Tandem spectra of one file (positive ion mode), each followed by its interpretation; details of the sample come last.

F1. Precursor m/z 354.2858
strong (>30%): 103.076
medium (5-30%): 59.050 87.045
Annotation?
Assigned ions: 103.076 C5H11O2+, 59.050 C3H7O+. Ion C17H40NO6+, likely [M+NH4]+ of C17H36O6; structure open. Likely class: Organooxygen compounds. Estimated probability 0.95. Elutes at 739 s.
Chance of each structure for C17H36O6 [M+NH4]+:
CCCCOCCOCCOCOCCOCCOCCCC: 0.42
something else: 0.58

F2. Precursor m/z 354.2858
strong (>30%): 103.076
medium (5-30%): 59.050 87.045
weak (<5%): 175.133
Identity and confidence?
Ion C17H40NO6+, likely [M+NH4]+ of C17H36O6; structure open. Likely class: Organooxygen compounds. Estimated probability 0.95. Elutes at 801 s.
Chance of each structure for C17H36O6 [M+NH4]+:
CCCCOCCOCCOCOCCOCCOCCCC: 0.42
something else: 0.58

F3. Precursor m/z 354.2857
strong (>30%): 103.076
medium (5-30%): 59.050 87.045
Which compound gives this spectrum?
Assigned ions: 103.076 C5H11O2+, 87.045 C4H7O2+, 59.050 C3H7O+. Ion C17H40NO6+, likely [M+NH4]+ of C17H36O6; structure open. Estimated probability 0.95. Elutes at 783 s.
Chance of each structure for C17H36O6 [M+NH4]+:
CCCCOCCOCCOCOCCOCCOCCCC: 0.42
something else: 0.58

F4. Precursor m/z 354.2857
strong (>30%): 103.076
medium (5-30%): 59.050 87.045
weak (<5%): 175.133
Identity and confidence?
Fragment formulas: 103.076 C5H11O2+, 87.045 C4H7O2+, 59.050 C3H7O+. Ion C17H40NO6+, likely [M+NH4]+ of C17H36O6; structure open. Likely class: Organooxygen compounds. Estimated probability 0.95. Elutes at 723 s.
Chance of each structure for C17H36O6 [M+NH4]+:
CCCCOCCOCCOCOCCOCCOCCCC: 0.42
something else: 0.58

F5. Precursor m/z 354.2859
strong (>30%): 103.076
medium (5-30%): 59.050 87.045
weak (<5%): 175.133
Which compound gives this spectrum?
Ion C17H40NO6+, likely [M+NH4]+ of C17H36O6; structure open. Estimated probability 0.95. Elutes at 731 s.
Chance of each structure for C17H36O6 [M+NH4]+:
CCCCOCCOCCOCOCCOCCOCCCC: 0.42
something else: 0.58

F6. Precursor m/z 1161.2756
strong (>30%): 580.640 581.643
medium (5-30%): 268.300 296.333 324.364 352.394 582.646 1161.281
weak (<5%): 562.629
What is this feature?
Not annotated. Elutes at 693 s.

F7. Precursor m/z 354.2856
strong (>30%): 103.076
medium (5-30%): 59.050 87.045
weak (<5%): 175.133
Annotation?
Fragments: 103.076 C5H11O2+, 87.045 C4H7O2+, 59.050 C3H7O+. Ion C17H40NO6+, likely [M+NH4]+ of C17H36O6; structure open. Estimated probability 0.95. Elutes at 757 s.
Chance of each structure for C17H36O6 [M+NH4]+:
CCCCOCCOCCOCOCCOCCOCCCC: 0.42
something else: 0.58

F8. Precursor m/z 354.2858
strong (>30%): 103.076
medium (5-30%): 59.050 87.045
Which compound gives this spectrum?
Ion C17H40NO6+, likely [M+NH4]+ of C17H36O6; structure open. Likely class: Organooxygen compounds. Estimated probability 0.95. Elutes at 714 s.
Chance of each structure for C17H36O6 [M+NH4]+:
CCCCOCCOCCOCOCCOCCOCCCC: 0.42
something else: 0.58

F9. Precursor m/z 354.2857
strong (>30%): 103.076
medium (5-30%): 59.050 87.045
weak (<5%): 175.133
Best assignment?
Ion C17H40NO6+, likely [M+NH4]+ of C17H36O6; structure open. Likely class: Organooxygen compounds. Estimated probability 0.95. Elutes at 820 s.
Chance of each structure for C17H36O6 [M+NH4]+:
CCCCOCCOCCOCOCCOCCOCCCC: 0.42
something else: 0.58

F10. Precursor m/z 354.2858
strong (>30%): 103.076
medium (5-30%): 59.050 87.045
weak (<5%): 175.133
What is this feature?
Ion C17H40NO6+, likely [M+NH4]+ of C17H36O6; structure open. Estimated probability 0.95. Elutes at 748 s.
Chance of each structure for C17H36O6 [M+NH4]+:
CCCCOCCOCCOCOCCOCCOCCCC: 0.42
something else: 0.58

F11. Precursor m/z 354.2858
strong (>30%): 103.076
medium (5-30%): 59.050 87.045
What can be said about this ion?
Ion C17H40NO6+, likely [M+NH4]+ of C17H36O6; structure open. Likely class: Organooxygen compounds. Estimated probability 0.95. Elutes at 765 s.
Chance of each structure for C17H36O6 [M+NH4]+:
CCCCOCCOCCOCOCCOCCOCCCC: 0.42
something else: 0.58

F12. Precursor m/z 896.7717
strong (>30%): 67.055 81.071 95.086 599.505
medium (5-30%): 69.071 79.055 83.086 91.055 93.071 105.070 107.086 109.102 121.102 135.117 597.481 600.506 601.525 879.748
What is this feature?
Level 3: TG 54:6 | C57H98O6 | [M+NH4]+. Elutes at 763 s.

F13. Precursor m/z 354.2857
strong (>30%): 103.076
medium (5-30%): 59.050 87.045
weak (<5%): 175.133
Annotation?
Fragment formulas: 175.133 C9H19O3+, 103.076 C5H11O2+, 87.045 C4H7O2+, 59.050 C3H7O+. Ion C17H40NO6+, likely [M+NH4]+ of C17H36O6; structure open. Estimated probability 0.95. Elutes at 792 s.
Chance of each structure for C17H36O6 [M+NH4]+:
CCCCOCCOCCOCOCCOCCOCCCC: 0.42
something else: 0.58

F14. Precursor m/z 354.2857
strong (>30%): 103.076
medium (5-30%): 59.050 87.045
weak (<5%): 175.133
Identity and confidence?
Ion C17H40NO6+, likely [M+NH4]+ of C17H36O6; structure open. Estimated probability 0.95. Elutes at 696 s.
Chance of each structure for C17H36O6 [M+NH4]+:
CCCCOCCOCCOCOCCOCCOCCCC: 0.42
something else: 0.58

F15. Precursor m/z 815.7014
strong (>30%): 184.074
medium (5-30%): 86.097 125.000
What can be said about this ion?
Fragments are those of a sphingomyelin. Mass fits SM 42:1;O2, C47H95N2O6P, as [M+H]+. Elutes at 698 s.

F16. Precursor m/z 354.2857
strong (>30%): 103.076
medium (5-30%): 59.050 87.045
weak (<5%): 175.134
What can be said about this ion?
Ion C17H40NO6+, likely [M+NH4]+ of C17H36O6; structure open. Estimated probability 0.95. Elutes at 811 s.
Chance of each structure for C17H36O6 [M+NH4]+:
CCCCOCCOCCOCOCCOCCOCCCC: 0.42
something else: 0.58

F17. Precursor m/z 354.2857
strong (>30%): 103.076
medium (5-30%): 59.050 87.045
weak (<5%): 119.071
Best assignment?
Fragments: 119.071 C5H11O3+, 103.076 C5H11O2+, 87.045 C4H7O2+, 59.050 C3H7O+. Ion C17H40NO6+, likely [M+NH4]+ of C17H36O6; structure open. Likely class: Organooxygen compounds. Estimated probability 0.95. Elutes at 774 s.
Chance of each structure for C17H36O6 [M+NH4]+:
CCCCOCCOCCOCOCCOCCOCCCC: 0.42
something else: 0.58

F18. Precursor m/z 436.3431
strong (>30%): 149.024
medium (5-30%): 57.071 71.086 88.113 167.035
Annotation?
Fragment formulas: 149.024 C8H5O3+, 71.086 C5H11+. Ion C26H46NO4+, likely [M+NH4]+ of C26H42O4; structure open. Estimated probability 0.95. Elutes at 718 s.

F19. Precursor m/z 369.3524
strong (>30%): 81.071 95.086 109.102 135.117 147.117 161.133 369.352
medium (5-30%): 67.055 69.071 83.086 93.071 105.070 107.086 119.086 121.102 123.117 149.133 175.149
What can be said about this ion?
Assigned ions: 161.133 C12H17+, 147.117 C11H15+, 81.071 C6H9+. The ion is C27H45+. Likely class: Steroids and steroid derivatives. May be an in-source fragment. Estimated probability 1.00. Elutes at 803 s.

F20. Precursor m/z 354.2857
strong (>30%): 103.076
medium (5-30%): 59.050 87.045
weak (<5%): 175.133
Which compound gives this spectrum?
Ion C17H40NO6+, likely [M+NH4]+ of C17H36O6; structure open. Estimated probability 0.95. Elutes at 704 s.
Chance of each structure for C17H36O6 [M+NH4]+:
CCCCOCCOCCOCOCCOCCOCCCC: 0.42
something else: 0.58

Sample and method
Species: Homo sapiens
Run details: extract: chloroform/methanol (2:1); method: positive mode (ESI+); material: plasma
Dataset: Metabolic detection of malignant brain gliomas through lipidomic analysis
